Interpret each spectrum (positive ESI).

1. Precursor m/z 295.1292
Tall [>30%]: 171.0766 [C7H11N2O3+ (loss of C7H8O2)]
Medium [5-30%]: 90.9767	99.0554 [C4H7N2O+ (loss of C10H12O4)]	115.0504 [C4H7N2O2+ (loss of C10H12O3)]	127.0504 [C5H7N2O2+ (loss of C9H12O3)]	135.0806 [C9H11O+ (loss of C5H8N2O4)]	144.1022 [C7H14NO2+ (loss of C7H5NO3)]	163.0754 [C10H11O2+ (loss of C4H8N2O3)]	172.0800	277.1183 [C14H17N2O4+ (loss of H2O)]
Short [<5%]: 102.0550	121.0650	278.1217	295.1291 [C14H19N2O5+ precursor]
Result: Tentative composition C14H19N2O5+. Elutes at 2.7 min.

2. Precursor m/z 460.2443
Tall [>30%]: 279.1703 [C15H23N2O3+ (loss of C9H11NO3)]	460.2443 [C24H34N3O6+ precursor]
Medium [5-30%]: 70.0655 [C4H8N+]	97.0761 [C5H9N2+]	98.0839	101.1074 [C5H13N2+]	111.0918 [C6H11N2+]	113.1075 [C6H13N2+]	155.1180 [C8H15N2O+]	179.0705 [C10H11O3+]	280.1740
Short [<5%]: 58.0656 [C3H8N+]	99.0917 [C5H11N2+]	112.0757 [C6H10NO+]	114.1153	137.1077 [C8H13N2+]	138.1154	156.1210	161.0600 [C10H9O2+]	264.1469	292.1651 [C15H22N3O3+ (loss of C9H12O3)]	336.1914 [C17H26N3O4+ (loss of C7H8O2)]
Result: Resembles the [M+H]+ spectrum of Ranolazine (COc1ccccc1OCC(O)CN1CCN(CC(=O)Nc2c(C)cccc2C)CC1, m/z 428.2544); the precursor differs by +O2. (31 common, 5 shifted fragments) Likely C24H33N3O6, observed as [M+H]+. Suggests two more oxygens. The formula is firmer than the structure. Elutes at 2.7 min.

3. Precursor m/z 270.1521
Tall [>30%]: 196.0796 [C10H14NOS+ (loss of C4H10O)]
Medium [5-30%]: 180.0658	197.0832	252.1416 [C14H22NOS+ (loss of H2O)]	270.1519 [C14H24NO2S+ precursor]
Short [<5%]: 57.0704	149.0838	152.0708 [C8H10NO2+ (loss of C6H14S)]	198.0756	226.1075
Result: Likely formula C14H23NO2S ([M+H]+, ion C14H24NO2S+). Elutes at 2.7 min.
Possible structures for C14H23NO2S [M+H]+ (probability): 13% CSc1cc(C(O)C(C)NC(C)(C)C)ccc1O (in silico); 87% other

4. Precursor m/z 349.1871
Tall [>30%]: 156.0895	332.1606 [C17H22N3O4+ (loss of NH3)]
Medium [5-30%]: 155.0818 [C7H11N2O2+ (loss of C10H14N2O2)]	157.0975 [C7H13N2O2+ (loss of C10H12N2O2)]	333.1640
Short [<5%]: 90.9767	91.8895	128.0708	166.0863	173.0924	183.0767
Result: Likely formula C17H24N4O4 ([M+H]+, ion C17H25N4O4+). Elutes at 2.7 min.

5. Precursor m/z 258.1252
Tall [>30%]: 132.0811 [C9H10N+ (loss of C4H11ClO2)]	168.0576 [C9H11ClN+ (loss of C4H10O2)]
Medium [5-30%]: 169.0609	170.0549	184.0527 [C9H11ClNO+ (loss of C4H10O)]	186.0685 [C9H13ClNO+ (loss of C4H8O)]	258.1250 [C13H21ClNO2+ precursor]
Short [<5%]: 73.0651 [C4H9O+ (loss of C9H12ClNO)]	87.0441	91.8881	123.0807	151.0310	179.1070	202.0633	240.1145	242.1284
Result: Likely formula C13H20ClNO2 ([M+H]+, ion C13H21ClNO2+). Class: Benzene and substituted derivatives. Elutes at 2.8 min.
Possible structures for C13H20ClNO2 [M+H]+ (probability): 24% CC(NC(C)(C)CO)C(O)c1ccc(Cl)cc1; 14% CC(NC(C)(C)CO)C(O)c1cccc(Cl)c1; 62% other

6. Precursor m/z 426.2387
Tall [>30%]: 97.0761 [C5H9N2+]	426.2387 [C24H32N3O4+ precursor]
Medium [5-30%]: 70.0654 [C4H8N+]	98.0839	101.1074 [C5H13N2+]	111.0918 [C6H11N2+]	113.1074 [C6H13N2+]	146.0967 [C10H12N+]	155.1180 [C8H15N2O+]	203.1184 [C12H15N2O+]	245.1524	263.1391 [C14H19N2O3+ (loss of C10H13NO)]	264.1468 [C14H20N2O3+•]	277.1547 [C15H21N2O3+ (loss of C9H11NO)]	279.1704 [C15H23N2O3+ (loss of C9H9NO)]
Short [<5%]: 72.0810 [C4H10N+]	114.1153	120.0809 [C8H10N+]	161.1073 [C10H13N2+]	163.0753 [C10H11O2+]	179.0704 [C10H11O3+]	280.1739
Result: Likely formula C24H31N3O4 ([M+H]+, ion C24H32N3O4+). Elutes at 2.9 min.

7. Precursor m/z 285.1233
Tall [>30%]: 192.0658 [C10H10NO3+ (loss of C6H7N)]	285.1233 [C16H17N2O3+ precursor]
Medium [5-30%]: 160.0393 [C9H6NO2+ (loss of C7H11NO)]	164.0706 [C9H10NO2+ (loss of C7H7NO)]	193.0695
Short [<5%]: 149.0476	253.0971 [C15H13N2O2+ (loss of CH4O)]
Result: The ion is C16H17N2O3+. Elutes at 2.9 min.

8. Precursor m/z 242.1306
Tall [>30%]: 168.0576 [C9H11ClN+ (loss of C4H10O)]
Medium [5-30%]: 57.0704 [C4H9+ (piece *C(C)(C)C)]	169.0609	170.0546	186.0684 [C9H13ClNO+ (piece *NC(C)C(O)c1cccc(Cl)c1)]	242.1306 [C13H21ClNO+ precursor]
Short [<5%]: 188.0654
Result: C13H20ClNO, seen as [M+H]+; assigned to threo-Dihydrobupropion, CC(NC(C)(C)C)C(O)c1cccc(Cl)c1. Class: Benzene and substituted derivatives. Elutes at 3.0 min.
Possible structures for C13H20ClNO [M+H]+ (probability): 96% threo-Dihydrobupropion, CC(NC(C)(C)C)C(O)c1cccc(Cl)c1; 4% other
